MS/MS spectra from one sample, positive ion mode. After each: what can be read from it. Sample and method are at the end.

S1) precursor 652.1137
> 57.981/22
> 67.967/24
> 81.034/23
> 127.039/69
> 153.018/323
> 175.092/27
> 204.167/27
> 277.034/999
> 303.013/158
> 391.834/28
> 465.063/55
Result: Ion C27H26NO18+, likely [M+NH4]+ of C27H22O18; structure open. Likely class: Tannins. Confidence 0.99. Observed at 218 s.
Fragment ions: m/z 127.039 C6H7O3+; m/z 153.018 C7H5O4+; m/z 277.034 C13H9O7+
Ranked candidates for C27H22O18 [M+NH4]+: Strictinin, O=C(OC1OC2COC(=O)c3cc(O)c(O)c(O)c3-c3c(cc(O)c(O)c3O)C(=O)OC2C(O)C1O)c1cc(O)c(O)c(O)c1, p=10%; sanguiin h4, O=C(OC1OC(CO)C(O)C2OC(=O)c3cc(O)c(O)c(O)c3-c3c(cc(O)c(O)c3O)C(=O)OC12)c1cc(O)c(O)c(O)c1, p=5%; O=C(OC1C(O)OC2COC(=O)c3cc(O)c(O)c(O)c3-c3c(cc(O)c(O)c3O)C(=O)OC2C1O)c1cc(O)c(O)c(O)c1, p=4%; Hippomannin A, O=CC(OC(=O)c1cc(O)c(O)c(O)c1)C(O)C1OC(=O)c2cc(O)c(O)c(O)c2-c2c(cc(O)c(O)c2O)C(=O)OCC1O, p=4%; other, p=77%

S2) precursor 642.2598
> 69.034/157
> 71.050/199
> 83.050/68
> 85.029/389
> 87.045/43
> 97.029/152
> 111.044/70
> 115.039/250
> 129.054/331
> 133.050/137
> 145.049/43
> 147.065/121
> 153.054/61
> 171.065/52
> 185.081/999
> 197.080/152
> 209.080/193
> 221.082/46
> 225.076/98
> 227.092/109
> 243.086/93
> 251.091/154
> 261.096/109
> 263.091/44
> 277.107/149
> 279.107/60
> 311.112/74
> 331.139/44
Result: Ion C26H44NO17+, likely [M+NH4]+ of C26H40O17; structure open. Likely class: Organooxygen compounds. Confidence 1.00. Observed at 220 s.
Fragment ions: m/z 69.034 C4H5O+; m/z 71.050 C4H7O+; m/z 83.050 C5H7O+; m/z 85.029 C4H5O2+; m/z 87.045 C4H7O2+; m/z 97.029 C5H5O2+; m/z 111.044 C6H7O2+; m/z 115.039 C5H7O3+; m/z 129.054 C6H9O3+; m/z 133.050 C5H9O4+; m/z 145.049 C6H9O4+; m/z 147.065 C6H11O4+; m/z 153.054 C8H9O3+; m/z 171.065 C8H11O4+; m/z 185.081 C9H13O4+; m/z 197.080 C10H13O4+; m/z 209.080 C11H13O4+; m/z 225.076 C11H13O5+; m/z 227.092 C11H15O5+; m/z 243.086 C11H15O6+; m/z 251.091 C13H15O5+; m/z 261.096 C11H17O7+; m/z 263.091 C14H15O5+; m/z 277.107 C15H17O5+; m/z 279.107 C11H19O8+; m/z 311.112 C15H19O7+; m/z 331.139 C15H23O8+

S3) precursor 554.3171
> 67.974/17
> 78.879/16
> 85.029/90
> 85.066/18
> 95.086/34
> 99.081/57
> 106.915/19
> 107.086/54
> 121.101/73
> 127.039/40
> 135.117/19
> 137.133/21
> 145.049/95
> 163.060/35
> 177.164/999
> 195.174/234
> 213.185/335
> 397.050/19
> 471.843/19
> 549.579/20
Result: Ion C25H48NO12+, likely [M+NH4]+ of C25H44O12; structure open. Confidence 0.99. Observed at 220 s.
Fragment ions: m/z 85.029 C4H5O2+; m/z 99.081 C6H11O+; m/z 107.086 C8H11+; m/z 121.101 C9H13+; m/z 127.039 C6H7O3+; m/z 145.049 C6H9O4+; m/z 177.164 C13H21+; m/z 195.174 C13H23O+; m/z 213.185 C13H25O2+

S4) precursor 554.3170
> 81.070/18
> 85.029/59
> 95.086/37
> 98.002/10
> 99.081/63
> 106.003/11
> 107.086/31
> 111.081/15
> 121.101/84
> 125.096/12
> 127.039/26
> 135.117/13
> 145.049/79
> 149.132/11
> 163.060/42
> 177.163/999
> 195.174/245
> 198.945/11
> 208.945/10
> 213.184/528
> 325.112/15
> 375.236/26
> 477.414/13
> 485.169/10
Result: Ion C25H48NO12+, likely [M+NH4]+ of C25H44O12; structure open. Confidence 0.99. Observed at 222 s.
Fragment ions: m/z 85.029 C4H5O2+; m/z 99.081 C6H11O+; m/z 121.101 C9H13+; m/z 145.049 C6H9O4+; m/z 163.060 C6H11O5+; m/z 177.163 C13H21+; m/z 195.174 C13H23O+; m/z 213.184 C13H25O2+

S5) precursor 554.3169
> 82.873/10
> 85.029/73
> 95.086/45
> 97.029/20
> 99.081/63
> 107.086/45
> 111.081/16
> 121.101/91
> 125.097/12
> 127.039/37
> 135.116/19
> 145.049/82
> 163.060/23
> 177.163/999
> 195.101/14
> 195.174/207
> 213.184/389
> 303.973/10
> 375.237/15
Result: Ion C25H48NO12+, likely [M+NH4]+ of C25H44O12; structure open. Confidence 0.99. Observed at 223 s.
Fragment ions: m/z 85.029 C4H5O2+; m/z 95.086 C7H11+; m/z 99.081 C6H11O+; m/z 107.086 C8H11+; m/z 121.101 C9H13+; m/z 145.049 C6H9O4+; m/z 177.163 C13H21+; m/z 195.174 C13H23O+; m/z 213.184 C13H25O2+

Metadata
Organism: Euphorbia jansenvillensis
Instrument: Orbitrap Fusion
Run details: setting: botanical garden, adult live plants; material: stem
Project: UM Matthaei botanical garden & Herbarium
Tags: Plant peptides
Repository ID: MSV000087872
